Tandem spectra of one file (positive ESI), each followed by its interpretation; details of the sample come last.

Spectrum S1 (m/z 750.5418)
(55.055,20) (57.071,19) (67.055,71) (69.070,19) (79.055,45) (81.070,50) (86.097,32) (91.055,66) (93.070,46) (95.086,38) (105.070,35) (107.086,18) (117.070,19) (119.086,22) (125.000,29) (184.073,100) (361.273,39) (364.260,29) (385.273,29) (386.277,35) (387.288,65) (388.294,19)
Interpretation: Ion formula C43H77NO7P+; adduct and structure open. Class: Glycerophospholipids. It comes off at 4.0 min.
Fragment ions: m/z 55.055 C4H7+ | m/z 57.071 C4H9+ | m/z 67.055 C5H7+ | m/z 69.070 C5H9+ | m/z 79.055 C6H7+ | m/z 81.070 C6H9+ | m/z 86.097 C5H12N+ | m/z 91.055 C7H7+ | m/z 93.070 C7H9+ | m/z 95.086 C7H11+ | m/z 105.070 C8H9+ | m/z 107.086 C8H11+ | m/z 117.070 C9H9+ | m/z 119.086 C9H11+ | m/z 125.000 C2H6O4P+ | m/z 184.073 C5H15NO4P+ | m/z 361.273 C23H37O3+ | m/z 364.260 C18H39NO4P+ | m/z 387.288 C25H39O3+

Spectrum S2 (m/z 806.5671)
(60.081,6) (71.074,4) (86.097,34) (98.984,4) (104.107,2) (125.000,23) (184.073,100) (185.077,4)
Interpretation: phosphatidylcholine; PC 38:6; C46H80NO8P; [M+H]+. It comes off at 4.0 min.
Fragment ions: m/z 60.081 C3H10N+ | m/z 86.097 C5H12N+ | m/z 125.000 C2H6O4P+ | m/z 184.073 C5H15NO4P+

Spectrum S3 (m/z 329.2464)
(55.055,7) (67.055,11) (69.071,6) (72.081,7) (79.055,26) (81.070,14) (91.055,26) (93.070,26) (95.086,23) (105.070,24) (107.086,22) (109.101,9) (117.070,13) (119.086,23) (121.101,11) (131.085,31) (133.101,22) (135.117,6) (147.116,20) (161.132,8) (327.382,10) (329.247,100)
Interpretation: Ion formula C22H33O2+; adduct and structure open. Class: Fatty Acyls. It comes off at 3.9 min.
Fragment ions: m/z 55.055 C4H7+ | m/z 67.055 C5H7+ | m/z 69.071 C5H9+ | m/z 79.055 C6H7+ | m/z 81.070 C6H9+ | m/z 91.055 C7H7+ | m/z 93.070 C7H9+ | m/z 95.086 C7H11+ | m/z 105.070 C8H9+ | m/z 107.086 C8H11+ | m/z 109.101 C8H13+ | m/z 117.070 C9H9+ | m/z 119.086 C9H11+ | m/z 121.101 C9H13+ | m/z 131.085 C10H11+ | m/z 133.101 C10H13+ | m/z 135.117 C10H15+ | m/z 147.116 C11H15+ | m/z 161.132 C12H17+ | m/z 329.247 C22H33O2+ precursor

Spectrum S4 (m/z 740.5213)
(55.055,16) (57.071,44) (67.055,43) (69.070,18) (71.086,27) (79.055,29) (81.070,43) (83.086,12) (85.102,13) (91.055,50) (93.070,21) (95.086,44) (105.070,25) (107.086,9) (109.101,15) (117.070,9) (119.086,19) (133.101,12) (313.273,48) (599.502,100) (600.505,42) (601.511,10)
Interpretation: Lipid: PE 36:4 (C41H74NO8P, [M+H]+). It comes off at 3.9 min.
Fragment ions: m/z 55.055 C4H7+ | m/z 57.071 C4H9+ | m/z 67.055 C5H7+ | m/z 69.070 C5H9+ | m/z 71.086 C5H11+ | m/z 79.055 C6H7+ | m/z 81.070 C6H9+ | m/z 83.086 C6H11+ | m/z 85.102 C6H13+ | m/z 91.055 C7H7+ | m/z 93.070 C7H9+ | m/z 95.086 C7H11+ | m/z 105.070 C8H9+ | m/z 107.086 C8H11+ | m/z 109.101 C8H13+ | m/z 117.070 C9H9+ | m/z 119.086 C9H11+ | m/z 133.101 C10H13+ | m/z 313.273 C19H37O3+ | m/z 599.502 C39H67O4+

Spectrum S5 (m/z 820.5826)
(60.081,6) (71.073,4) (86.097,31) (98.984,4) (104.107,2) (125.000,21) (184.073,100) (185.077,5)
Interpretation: Ion formula C47H83NO8P+; adduct and structure open. It comes off at 3.9 min.
Fragment ions: m/z 60.081 C3H10N+ | m/z 86.097 C5H12N+ | m/z 125.000 C2H6O4P+ | m/z 184.073 C5H15NO4P+

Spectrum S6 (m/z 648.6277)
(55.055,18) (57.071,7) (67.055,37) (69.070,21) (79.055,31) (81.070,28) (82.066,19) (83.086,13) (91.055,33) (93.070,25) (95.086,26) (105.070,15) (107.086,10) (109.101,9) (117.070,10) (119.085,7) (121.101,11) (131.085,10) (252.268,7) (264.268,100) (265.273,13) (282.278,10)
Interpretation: Cer 18:1;O2/24:1, C42H81NO3, [M+H]+; ceramide by its class-specific fragments. It comes off at 3.8 min.
Fragment ions: m/z 55.055 C4H7+ | m/z 57.071 C4H9+ | m/z 67.055 C5H7+ | m/z 69.070 C5H9+ | m/z 79.055 C6H7+ | m/z 81.070 C6H9+ | m/z 82.066 C5H8N+ | m/z 83.086 C6H11+ | m/z 91.055 C7H7+ | m/z 93.070 C7H9+ | m/z 95.086 C7H11+ | m/z 105.070 C8H9+ | m/z 107.086 C8H11+ | m/z 109.101 C8H13+ | m/z 117.070 C9H9+ | m/z 119.085 C9H11+ | m/z 121.101 C9H13+ | m/z 131.085 C10H11+ | m/z 252.268 C17H34N+ | m/z 264.268 C18H34N+ | m/z 282.278 C18H36NO+

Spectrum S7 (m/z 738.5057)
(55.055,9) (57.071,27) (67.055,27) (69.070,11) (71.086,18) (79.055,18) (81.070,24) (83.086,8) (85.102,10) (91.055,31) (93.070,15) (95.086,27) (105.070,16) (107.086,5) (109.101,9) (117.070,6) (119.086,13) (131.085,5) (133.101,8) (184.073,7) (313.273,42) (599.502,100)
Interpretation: [M+Na]+ of PE 34:2, C39H74NO8P. This ion alone may not settle the call. It comes off at 3.9 min.
Fragment ions: m/z 55.055 C4H7+ | m/z 57.071 C4H9+ | m/z 67.055 C5H7+ | m/z 69.070 C5H9+ | m/z 71.086 C5H11+ | m/z 79.055 C6H7+ | m/z 81.070 C6H9+ | m/z 83.086 C6H11+ | m/z 85.102 C6H13+ | m/z 91.055 C7H7+ | m/z 93.070 C7H9+ | m/z 95.086 C7H11+ | m/z 105.070 C8H9+ | m/z 107.086 C8H11+ | m/z 109.101 C8H13+ | m/z 117.070 C9H9+ | m/z 119.086 C9H11+ | m/z 131.085 C10H11+ | m/z 133.101 C10H13+ | m/z 313.273 C19H37O3+ | m/z 599.502 C37H68NaO4+

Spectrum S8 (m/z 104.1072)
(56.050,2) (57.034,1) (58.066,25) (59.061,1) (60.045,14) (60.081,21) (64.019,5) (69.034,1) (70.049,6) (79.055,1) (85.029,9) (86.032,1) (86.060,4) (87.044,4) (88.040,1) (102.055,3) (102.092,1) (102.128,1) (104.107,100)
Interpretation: Best structure, with high confidence: Choline, C[N+](C)(C)CCO (C5H14NO, [M]+). It comes off at 3.8 min.
Fragment ions: m/z 56.050 C3H6N+ (loss of C2H8O) | m/z 58.066 C3H8N+ dimethyliminium | m/z 60.045 C2H6NO+ (loss of C3H8) | m/z 60.081 C3H10N+ protonated trimethylamine | m/z 104.107 C5H14NO+ precursor
Candidates for C5H14NO [M]+, with the chance of each: 90% Choline, C[N+](C)(C)CCO | 10% something else

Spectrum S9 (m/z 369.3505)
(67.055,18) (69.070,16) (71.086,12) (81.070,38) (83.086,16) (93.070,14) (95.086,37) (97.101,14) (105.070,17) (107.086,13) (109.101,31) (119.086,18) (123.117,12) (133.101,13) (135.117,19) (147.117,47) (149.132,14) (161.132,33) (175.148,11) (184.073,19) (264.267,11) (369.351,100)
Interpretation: Precursor ion composition C27H45+; no structure assigned. It comes off at 3.9 min.
Fragment ions: m/z 67.055 C5H7+ | m/z 69.070 C5H9+ | m/z 71.086 C5H11+ | m/z 81.070 C6H9+ | m/z 83.086 C6H11+ | m/z 93.070 C7H9+ | m/z 95.086 C7H11+ | m/z 97.101 C7H13+ | m/z 105.070 C8H9+ | m/z 107.086 C8H11+ | m/z 109.101 C8H13+ | m/z 119.086 C9H11+ | m/z 123.117 C9H15+ | m/z 133.101 C10H13+ | m/z 135.117 C10H15+ | m/z 147.117 C11H15+ | m/z 149.132 C11H17+ | m/z 161.132 C12H17+ | m/z 175.148 C13H19+ | m/z 369.351 C27H45+ precursor

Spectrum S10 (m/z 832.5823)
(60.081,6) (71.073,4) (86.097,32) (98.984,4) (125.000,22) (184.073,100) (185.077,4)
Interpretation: [M+H]+ of PC 40:7, C48H82NO8P (rule-based lipid annotation). It comes off at 3.9 min.
Fragment ions: m/z 60.081 C3H10N+ | m/z 86.097 C5H12N+ | m/z 125.000 C2H6O4P+ | m/z 184.073 C5H15NO4P+

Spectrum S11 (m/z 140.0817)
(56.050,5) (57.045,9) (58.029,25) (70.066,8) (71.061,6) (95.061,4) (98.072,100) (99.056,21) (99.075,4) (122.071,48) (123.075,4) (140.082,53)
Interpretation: Ion formula C6H10N3O+; adduct and structure open. Class: Organonitrogen compounds. It comes off at 3.9 min.
Fragment ions: m/z 56.050 C3H6N+ (loss of C3H4N2O) | m/z 57.045 C2H5N2+ (loss of C4H5NO) | m/z 58.029 C2H4NO+ (loss of C4H6N2) | m/z 70.066 C4H8N+ (loss of C2H2N2O) | m/z 71.061 C3H7N2+ (loss of C3H3NO) | m/z 95.061 C5H7N2+ (loss of CH3NO) | m/z 98.072 C4H8N3+ (loss of C2H2O) | m/z 99.056 C4H7N2O+ (loss of C2H3N) | m/z 122.071 C6H8N3+ (loss of H2O) | m/z 140.082 C6H10N3O+ precursor

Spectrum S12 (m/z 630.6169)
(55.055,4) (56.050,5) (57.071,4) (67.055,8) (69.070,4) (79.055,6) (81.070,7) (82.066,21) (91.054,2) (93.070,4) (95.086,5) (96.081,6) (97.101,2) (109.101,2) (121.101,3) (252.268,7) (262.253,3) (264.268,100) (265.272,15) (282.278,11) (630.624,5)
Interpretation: Level 3: Cer 18:1;O2/24:1 | C42H81NO3 | [M+H-H2O]+. It comes off at 3.8 min.
Fragment ions: m/z 55.055 C4H7+ | m/z 56.050 C3H6N+ | m/z 57.071 C4H9+ | m/z 67.055 C5H7+ | m/z 79.055 C6H7+ | m/z 81.070 C6H9+ | m/z 82.066 C5H8N+ | m/z 95.086 C7H11+ | m/z 96.081 C6H10N+ | m/z 252.268 C17H34N+ | m/z 264.268 C18H34N+ | m/z 630.624 C42H80NO2+ precursor

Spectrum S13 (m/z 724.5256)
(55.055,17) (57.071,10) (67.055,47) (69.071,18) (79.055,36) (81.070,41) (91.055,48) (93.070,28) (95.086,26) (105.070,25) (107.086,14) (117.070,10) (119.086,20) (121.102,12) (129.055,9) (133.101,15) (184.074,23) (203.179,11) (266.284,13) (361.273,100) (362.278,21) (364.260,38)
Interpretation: Ion formula C41H75NO7P+; adduct and structure open. It comes off at 3.9 min.
Fragment ions: m/z 55.055 C4H7+ | m/z 57.071 C4H9+ | m/z 67.055 C5H7+ | m/z 69.071 C5H9+ | m/z 79.055 C6H7+ | m/z 81.070 C6H9+ | m/z 91.055 C7H7+ | m/z 93.070 C7H9+ | m/z 95.086 C7H11+ | m/z 105.070 C8H9+ | m/z 107.086 C8H11+ | m/z 117.070 C9H9+ | m/z 119.086 C9H11+ | m/z 121.102 C9H13+ | m/z 129.055 C6H9O3+ | m/z 133.101 C10H13+ | m/z 184.074 C5H15NO4P+ | m/z 203.179 C15H23+ | m/z 266.284 C18H36N+ | m/z 361.273 C23H37O3+ | m/z 364.260 C18H39NO4P+

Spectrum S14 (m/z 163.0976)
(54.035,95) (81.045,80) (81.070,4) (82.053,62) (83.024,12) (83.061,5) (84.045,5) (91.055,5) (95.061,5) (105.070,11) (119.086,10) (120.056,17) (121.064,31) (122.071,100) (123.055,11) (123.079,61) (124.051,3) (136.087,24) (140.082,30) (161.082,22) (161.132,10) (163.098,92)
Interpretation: Ion formula C8H11N4+; adduct and structure open. It comes off at 3.9 min.
Fragment ions: m/z 54.035 C3H4N+ | m/z 81.045 C4H5N2+ (loss of C4H6N2) | m/z 81.070 C6H9+ (loss of C2H2N4) | m/z 83.061 C4H7N2+ (loss of C4H4N2) | m/z 95.061 C5H7N2+ (loss of C3H4N2) | m/z 120.056 C6H6N3+ (loss of C2H5N) | m/z 121.064 C6H7N3+• | m/z 122.071 C6H8N3+ (loss of C2H3N) | m/z 123.079 C6H9N3+• | m/z 136.087 C7H10N3+ (loss of HCN) | m/z 163.098 C8H11N4+ precursor

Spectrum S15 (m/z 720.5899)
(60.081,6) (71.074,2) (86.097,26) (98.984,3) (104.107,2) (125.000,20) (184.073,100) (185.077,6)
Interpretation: Lipid: PC O-32:0 (C40H82NO7P, [M+H]+). Sum composition; the individual chains are not resolved. It comes off at 3.8 min.
Fragment ions: m/z 60.081 C3H10N+ | m/z 86.097 C5H12N+ | m/z 125.000 C2H6O4P+ | m/z 184.073 C5H15NO4P+

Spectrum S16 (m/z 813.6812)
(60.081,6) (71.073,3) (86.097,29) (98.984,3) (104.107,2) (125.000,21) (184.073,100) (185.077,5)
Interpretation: Lipid: SM 42:2;O2 (C47H93N2O6P, [M+H]+). It comes off at 3.7 min.
Fragment ions: m/z 60.081 C3H10N+ | m/z 86.097 C5H12N+ | m/z 125.000 C2H6O4P+ | m/z 184.073 C5H15NO4P+

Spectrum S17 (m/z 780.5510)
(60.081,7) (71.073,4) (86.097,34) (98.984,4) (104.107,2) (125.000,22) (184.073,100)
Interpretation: phosphatidylcholine; PC 36:5; C44H78NO8P; [M+H]+. It comes off at 3.9 min.
Fragment ions: m/z 60.081 C3H10N+ | m/z 86.097 C5H12N+ | m/z 125.000 C2H6O4P+ | m/z 184.073 C5H15NO4P+

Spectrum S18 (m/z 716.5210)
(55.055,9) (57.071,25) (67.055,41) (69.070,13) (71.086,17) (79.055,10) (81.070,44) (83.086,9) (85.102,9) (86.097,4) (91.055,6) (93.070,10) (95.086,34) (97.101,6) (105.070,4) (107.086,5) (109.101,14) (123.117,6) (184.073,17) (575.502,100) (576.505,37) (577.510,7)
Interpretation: Ion formula C39H75NO8P+; adduct and structure open. Class: Glycerophospholipids. It comes off at 3.9 min.
Fragment ions: m/z 55.055 C4H7+ | m/z 57.071 C4H9+ | m/z 67.055 C5H7+ | m/z 69.070 C5H9+ | m/z 71.086 C5H11+ | m/z 79.055 C6H7+ | m/z 81.070 C6H9+ | m/z 83.086 C6H11+ | m/z 85.102 C6H13+ | m/z 91.055 C7H7+ | m/z 93.070 C7H9+ | m/z 95.086 C7H11+ | m/z 97.101 C7H13+ | m/z 105.070 C8H9+ | m/z 107.086 C8H11+ | m/z 109.101 C8H13+ | m/z 123.117 C9H15+ | m/z 184.073 C5H15NO4P+ | m/z 575.502 C37H67O4+

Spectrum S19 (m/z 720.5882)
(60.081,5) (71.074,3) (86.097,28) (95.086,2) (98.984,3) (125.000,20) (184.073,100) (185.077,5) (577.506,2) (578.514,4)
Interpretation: ether phosphatidylcholine; PC O-32:0; C40H82NO7P; [M+H]+. It comes off at 3.9 min.
Fragment ions: m/z 60.081 C3H10N+ | m/z 86.097 C5H12N+ | m/z 125.000 C2H6O4P+ | m/z 184.073 C5H15NO4P+

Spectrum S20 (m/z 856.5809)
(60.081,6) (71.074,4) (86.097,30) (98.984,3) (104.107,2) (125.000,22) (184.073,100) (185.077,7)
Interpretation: Fragments are those of a phosphatidylcholine. Mass fits PC 42:9, C50H82NO8P, as [M+H]+. It comes off at 3.8 min.
Fragment ions: m/z 60.081 C3H10N+ | m/z 86.097 C5H12N+ | m/z 125.000 C2H6O4P+ | m/z 184.073 C5H15NO4P+

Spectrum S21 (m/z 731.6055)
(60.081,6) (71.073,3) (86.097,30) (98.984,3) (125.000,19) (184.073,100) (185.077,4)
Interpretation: Fragments are those of a sphingomyelin. Mass fits SM 36:1;O2, C41H83N2O6P, as [M+H]+. It comes off at 3.9 min.
Fragment ions: m/z 60.081 C3H10N+ | m/z 86.097 C5H12N+ | m/z 125.000 C2H6O4P+ | m/z 184.073 C5H15NO4P+

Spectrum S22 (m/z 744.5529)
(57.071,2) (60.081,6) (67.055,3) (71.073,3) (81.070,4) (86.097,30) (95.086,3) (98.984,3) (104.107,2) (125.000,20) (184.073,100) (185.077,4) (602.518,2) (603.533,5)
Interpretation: Ion formula C41H79NO8P+; adduct and structure open. It comes off at 3.9 min.
Fragment ions: m/z 60.081 C3H10N+ | m/z 86.097 C5H12N+ | m/z 125.000 C2H6O4P+ | m/z 184.073 C5H15NO4P+ | m/z 603.533 C39H71O4+

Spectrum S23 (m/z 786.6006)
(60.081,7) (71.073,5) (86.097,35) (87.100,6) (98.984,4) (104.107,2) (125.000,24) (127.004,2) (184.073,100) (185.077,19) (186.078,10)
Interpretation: phosphatidylcholine; PC 36:2; C44H84NO8P; [M+H]+. It comes off at 3.9 min.
Fragment ions: m/z 60.081 C3H10N+ | m/z 86.097 C5H12N+ | m/z 98.984 H4O4P+ | m/z 125.000 C2H6O4P+ | m/z 184.073 C5H15NO4P+

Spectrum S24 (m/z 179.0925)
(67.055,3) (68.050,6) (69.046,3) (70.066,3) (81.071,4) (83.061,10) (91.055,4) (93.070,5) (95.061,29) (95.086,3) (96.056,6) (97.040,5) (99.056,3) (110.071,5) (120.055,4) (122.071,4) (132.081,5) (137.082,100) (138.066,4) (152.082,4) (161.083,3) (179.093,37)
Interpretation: Ion formula C8H11N4O+; adduct and structure open. It comes off at 3.9 min.
Fragment ions: m/z 68.050 C4H6N+ | m/z 81.071 C6H9+ (loss of C2H2N4O) | m/z 83.061 C4H7N2+ (loss of C4H4N2O) | m/z 95.061 C5H7N2+ (loss of C3H4N2O) | m/z 96.056 C4H6N3+ (loss of C4H5NO) | m/z 97.040 C4H5N2O+ (loss of C4H6N2) | m/z 110.071 C5H8N3+ (loss of C3H3NO) | m/z 122.071 C6H8N3+ (loss of C2H3NO) | m/z 137.082 C6H9N4+ (loss of C2H2O) | m/z 138.066 C6H8N3O+ (loss of C2H3N) | m/z 179.093 C8H11N4O+ precursor

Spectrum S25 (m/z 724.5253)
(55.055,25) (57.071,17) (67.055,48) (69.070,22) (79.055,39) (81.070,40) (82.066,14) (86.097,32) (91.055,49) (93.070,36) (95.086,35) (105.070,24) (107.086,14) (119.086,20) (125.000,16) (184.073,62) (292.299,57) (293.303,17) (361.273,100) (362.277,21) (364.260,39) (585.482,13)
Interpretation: Ion formula C41H75NO7P+; adduct and structure open. It comes off at 3.7 min.
Fragment ions: m/z 55.055 C4H7+ | m/z 57.071 C4H9+ | m/z 67.055 C5H7+ | m/z 69.070 C5H9+ | m/z 79.055 C6H7+ | m/z 81.070 C6H9+ | m/z 82.066 C5H8N+ | m/z 86.097 C5H12N+ | m/z 91.055 C7H7+ | m/z 93.070 C7H9+ | m/z 95.086 C7H11+ | m/z 105.070 C8H9+ | m/z 107.086 C8H11+ | m/z 119.086 C9H11+ | m/z 125.000 C2H6O4P+ | m/z 184.073 C5H15NO4P+ | m/z 292.299 C20H38N+ | m/z 361.273 C23H37O3+ | m/z 364.260 C18H39NO4P+

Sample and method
Species: Mus musculus
Instrument: Q Exactive Plus
Health: healthy
Treatment: uninfected, no treatment
Method: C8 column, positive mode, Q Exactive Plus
Strain: C3H/HeJ
Time: 17 days after infection
Material: liver
Project: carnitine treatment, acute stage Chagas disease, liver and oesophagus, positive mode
